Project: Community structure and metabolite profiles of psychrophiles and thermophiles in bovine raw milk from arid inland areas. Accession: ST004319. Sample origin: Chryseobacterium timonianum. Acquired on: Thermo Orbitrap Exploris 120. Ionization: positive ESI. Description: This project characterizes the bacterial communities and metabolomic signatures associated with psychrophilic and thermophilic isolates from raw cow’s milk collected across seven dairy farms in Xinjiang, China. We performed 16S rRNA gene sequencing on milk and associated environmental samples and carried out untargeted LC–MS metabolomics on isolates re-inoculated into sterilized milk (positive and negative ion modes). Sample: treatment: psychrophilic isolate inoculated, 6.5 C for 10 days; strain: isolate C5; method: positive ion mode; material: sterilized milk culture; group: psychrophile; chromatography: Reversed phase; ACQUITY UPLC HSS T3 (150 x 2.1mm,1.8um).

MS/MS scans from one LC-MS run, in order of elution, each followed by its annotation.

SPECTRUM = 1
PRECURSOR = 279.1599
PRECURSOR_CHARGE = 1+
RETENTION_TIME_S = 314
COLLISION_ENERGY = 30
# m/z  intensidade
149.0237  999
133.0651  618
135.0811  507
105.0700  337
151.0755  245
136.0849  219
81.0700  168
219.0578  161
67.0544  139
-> C16H23O4+; most likely C16H22O4 as [M+H]+. No structure assigned.
Annotated peaks: 67.0544 C5H7+; 81.0700 C6H9+ loss of C10H14O4; 105.0700 C8H9+ loss of C8H14O4; 133.0651 C9H9O+ loss of C7H14O3; 135.0811 C9H11O+ loss of C7H12O3; 149.0237 C8H5O3+ loss of C8H18O; 151.0755 C9H11O2+ loss of C7H12O2
Candidates for C16H22O4 [M+H]+, with the chance of each: COc1ccccc1C(CO)OC1CC2CCC(C1)O2 0.28; other 0.72

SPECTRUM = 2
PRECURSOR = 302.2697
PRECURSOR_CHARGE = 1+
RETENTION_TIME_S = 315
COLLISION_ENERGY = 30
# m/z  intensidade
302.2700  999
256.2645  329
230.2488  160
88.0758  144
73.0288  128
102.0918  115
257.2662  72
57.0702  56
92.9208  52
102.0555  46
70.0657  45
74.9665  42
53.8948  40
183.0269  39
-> C17H36NO3+; most likely C17H35NO3 as [M+H]+. No structure assigned.
Annotated peaks: 57.0702 C4H9+; 70.0657 C4H8N+; 73.0288 C3H5O2+; 88.0758 C4H10NO+; 102.0555 C4H8NO2+; 102.0918 C5H12NO+; 230.2488 C14H32NO+ loss of C3H4O2; 256.2645 C16H34NO+ loss of CH2O2; 302.2700 C17H36NO3+ precursor

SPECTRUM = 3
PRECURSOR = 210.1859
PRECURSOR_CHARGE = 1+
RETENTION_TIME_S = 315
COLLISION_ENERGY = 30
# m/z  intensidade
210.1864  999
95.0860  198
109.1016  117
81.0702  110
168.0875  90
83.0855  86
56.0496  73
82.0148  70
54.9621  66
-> The ion is C13H24NO+.
Annotated peaks: 56.0496 C3H6N+ loss of C10H18O; 81.0702 C6H9+ loss of C7H15NO; 83.0855 C6H11+ loss of C7H13NO; 95.0860 C7H11+ loss of C6H13NO; 109.1016 C8H13+ loss of C5H11NO; 210.1864 C13H24NO+ precursor
Candidates for C13H23NO [M+H]+, with the chance of each: Labienoxime, C=CC(C)=CCC(C)(C)C(=NO)C(C)C 0.20; SW-B, CCCCC(C)C=C(C)C=C(C)C(N)=O 0.18; C=C(C)C1CCC(C)C1CCC(C)=NO (in silico) 0.03; other 0.59

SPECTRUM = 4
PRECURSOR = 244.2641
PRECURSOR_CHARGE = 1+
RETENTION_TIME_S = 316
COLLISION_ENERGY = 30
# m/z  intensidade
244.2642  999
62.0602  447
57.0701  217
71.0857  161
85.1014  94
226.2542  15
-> C15H34NO+; most likely C15H33NO as [M+H]+. No structure assigned.
Annotated peaks: 57.0701 C4H9+ loss of C11H25NO; 62.0602 C2H8NO+ loss of C13H26; 71.0857 C5H11+ loss of C10H23NO; 85.1014 C6H13+ loss of C9H21NO; 244.2642 C15H34NO+ precursor

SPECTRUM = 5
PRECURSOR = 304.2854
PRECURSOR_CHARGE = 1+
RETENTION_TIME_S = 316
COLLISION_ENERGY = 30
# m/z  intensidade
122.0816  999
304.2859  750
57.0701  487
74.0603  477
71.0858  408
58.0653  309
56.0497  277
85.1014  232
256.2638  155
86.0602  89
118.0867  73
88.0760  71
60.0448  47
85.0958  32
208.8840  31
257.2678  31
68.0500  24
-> The ion is C17H38NO3+.
Annotated peaks: 56.0497 C3H6N+; 57.0701 C4H9+; 58.0653 C3H8N+; 60.0448 C2H6NO+; 71.0858 C5H11+; 74.0603 C3H8NO+; 85.1014 C6H13+; 86.0602 C4H8NO+; 88.0760 C4H10NO+; 118.0867 C5H12NO2+ loss of C12H26O; 122.0816 C4H12NO3+ loss of C13H26; 256.2638 C16H34NO+ loss of CH4O2; 304.2859 C17H38NO3+ precursor
